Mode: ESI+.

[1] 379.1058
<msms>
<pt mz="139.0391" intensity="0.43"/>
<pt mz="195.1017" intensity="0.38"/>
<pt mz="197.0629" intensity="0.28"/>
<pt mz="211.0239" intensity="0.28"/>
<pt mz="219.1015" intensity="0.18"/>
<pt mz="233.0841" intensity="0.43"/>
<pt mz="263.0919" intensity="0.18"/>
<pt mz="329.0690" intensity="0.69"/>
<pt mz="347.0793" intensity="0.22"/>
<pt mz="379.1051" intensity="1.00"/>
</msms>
Formula C15H22O9S ([M+H]+), rings plus double bonds: 5. No structure assigned. Elutes at 3.0 min.
Annotated peaks: 139.0391: C7H7O3+ | 195.1017: C11H15O3+ | 197.0629: C10H13O2S+ | 211.0239: C9H7O6+ | 219.1015: C13H15O3+ | 233.0841: C10H17O4S+ | 263.0919: C14H15O5+ | 329.0690: C14H17O7S+ | 347.0793: C14H19O8S+ | 379.1051: C15H23O9S+ precursor

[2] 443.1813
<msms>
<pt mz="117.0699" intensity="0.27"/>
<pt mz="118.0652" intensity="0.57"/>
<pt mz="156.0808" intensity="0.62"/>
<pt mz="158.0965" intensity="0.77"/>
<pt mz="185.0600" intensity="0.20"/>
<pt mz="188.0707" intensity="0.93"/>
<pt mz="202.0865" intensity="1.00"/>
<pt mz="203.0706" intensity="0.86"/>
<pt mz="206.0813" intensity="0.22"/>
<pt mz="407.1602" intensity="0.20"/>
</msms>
C23H27N2O7+; most likely C23H26N2O7 as [M+H]+. No structure assigned. Elutes at 3.0 min.
Annotated peaks: 117.0699: C9H9+ | 118.0652: C8H8N+ | 156.0808: C11H10N+ | 158.0965: C11H12N+ | 185.0600: C12H9O2+ | 188.0707: C11H10NO2+ | 202.0865: C12H12NO2+ | 203.0706: C12H11O3+ | 206.0813: C11H12NO3+ | 407.1602: C23H23N2O5+

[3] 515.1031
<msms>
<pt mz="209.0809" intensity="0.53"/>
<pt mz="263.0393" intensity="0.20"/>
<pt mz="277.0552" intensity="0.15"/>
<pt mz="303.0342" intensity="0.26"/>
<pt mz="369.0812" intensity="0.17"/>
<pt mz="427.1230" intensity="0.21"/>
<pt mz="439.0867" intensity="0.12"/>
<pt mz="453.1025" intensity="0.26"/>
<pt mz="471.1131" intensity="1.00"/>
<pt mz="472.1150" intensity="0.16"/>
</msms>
Precursor ion composition C21H23O15+; no structure assigned. Elutes at 3.2 min.
Annotated peaks: 209.0809: C11H13O4+ | 263.0393: C9H11O9+ | 277.0552: C10H13O9+ | 303.0342: C11H11O10+ | 369.0812: C16H17O10+ | 427.1230: C19H23O11+ | 439.0867: C19H19O12+ | 453.1025: C20H21O12+ | 471.1131: C20H23O13+

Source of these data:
Source: Alternaria
Mass spectrometer: Q Exactive
Extract: ethyl acetate
Material: fungal culture extract
Method: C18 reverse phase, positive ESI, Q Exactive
Time: 3 weeks
Title: Chemical and Genetic Fungal Diversity
